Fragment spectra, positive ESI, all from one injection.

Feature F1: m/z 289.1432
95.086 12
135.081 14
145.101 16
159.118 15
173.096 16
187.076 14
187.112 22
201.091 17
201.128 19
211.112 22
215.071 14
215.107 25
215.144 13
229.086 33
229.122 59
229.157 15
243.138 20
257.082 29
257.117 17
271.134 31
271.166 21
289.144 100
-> The ion is C17H21O4+. Elutes at 274 s.
Annotated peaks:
95.086 C7H11+ (loss of C10H10O4)
135.081 C9H11O+ (loss of C8H10O3)
145.101 C11H13+ (loss of C6H8O4)
159.118 C12H15+ (loss of C5H6O4)
173.096 C12H13O+ (loss of C5H8O3)
187.076 C12H11O2+ (loss of C5H10O2)
187.112 C13H15O+ (loss of C4H6O3)
201.091 C13H13O2+ (loss of C4H8O2)
201.128 C14H17O+ (loss of C3H4O3)
211.112 C15H15O+ (loss of C2H6O3)
215.071 C13H11O3+ (loss of C4H10O)
215.107 C14H15O2+ (loss of C3H6O2)
215.144 C15H19O+ (loss of C2H2O3)
229.086 C14H13O3+ (loss of C3H8O)
229.122 C15H17O2+ (loss of C2H4O2)
243.138 C16H19O2+ (loss of CH2O2)
257.117 C16H17O3+ (loss of CH4O)
271.134 C17H19O3+ (loss of H2O)
289.144 C17H21O4+ precursor

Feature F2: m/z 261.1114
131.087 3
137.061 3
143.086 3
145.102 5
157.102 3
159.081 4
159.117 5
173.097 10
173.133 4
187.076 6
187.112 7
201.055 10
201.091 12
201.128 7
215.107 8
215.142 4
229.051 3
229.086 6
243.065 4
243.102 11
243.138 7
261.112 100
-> The ion is C15H17O4+. Possibly formed in the source. Elutes at 266 s.
Annotated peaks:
131.087 C10H11+ (loss of C5H6O4)
137.061 C8H9O2+ (loss of C7H8O2)
143.086 C11H11+ (loss of C4H6O4)
145.102 C11H13+ (loss of C4H4O4)
157.102 C12H13+ (loss of C3H4O4)
159.081 C11H11O+ (loss of C4H6O3)
159.117 C12H15+ (loss of C3H2O4)
173.097 C12H13O+ (loss of C3H4O3)
173.133 C13H17+ (loss of C2O4)
187.076 C12H11O2+ (loss of C3H6O2)
187.112 C13H15O+ (loss of C2H2O3)
201.055 C12H9O3+ (loss of C3H8O)
201.091 C13H13O2+ (loss of C2H4O2)
215.107 C14H15O2+ (loss of CH2O2)
229.086 C14H13O3+ (loss of CH4O)
243.102 C15H15O3+ (loss of H2O)
261.112 C15H17O4+ precursor

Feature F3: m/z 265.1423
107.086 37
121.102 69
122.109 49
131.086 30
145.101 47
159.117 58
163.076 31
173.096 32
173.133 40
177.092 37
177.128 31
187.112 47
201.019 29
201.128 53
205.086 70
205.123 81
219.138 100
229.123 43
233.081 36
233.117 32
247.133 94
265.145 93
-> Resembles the [M+H]+ spectrum of Damsin (C=C1C(=O)OC2C1CCC(C)C1CCC(=O)C12C, m/z 249.1485); the precursor differs by +O. Ion C15H21O4+, neutral C15H20O4. The scaffold is a hypothesis. Elutes at 261 s.
Annotated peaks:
107.086 C8H11+ (loss of C7H10O4)
121.102 C9H13+ (loss of C6H8O4)
131.086 C10H11+ (loss of C5H10O4)
145.101 C11H13+ (loss of C4H8O4)
159.117 C12H15+ (loss of C3H6O4)
163.076 C10H11O2+ (loss of C5H10O2)
173.096 C12H13O+ (loss of C3H8O3)
177.092 C11H13O2+ (loss of C4H8O2)
177.128 C12H17O+ (loss of C3H4O3)
187.112 C13H15O+ (loss of C2H6O3)
201.128 C14H17O+ (loss of CH2O2 + H2O)
205.086 C12H13O3+ (loss of C3H8O)
205.123 C13H17O2+ (loss of C2H4O2)
219.138 C14H19O2+ (loss of CH2O2)
229.123 C15H17O2+ (loss of 2 H2O)
247.133 C15H19O3+ (loss of H2O)
265.145 C15H21O4+ precursor

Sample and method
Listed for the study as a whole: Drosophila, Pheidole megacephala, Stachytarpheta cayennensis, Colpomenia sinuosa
Instrument: Q Exactive
Latitude and longitude as deposited: 21.62 N, 158.01 W
Extract: methanol (100%)
Material: seawater dissolved organic matter
Method: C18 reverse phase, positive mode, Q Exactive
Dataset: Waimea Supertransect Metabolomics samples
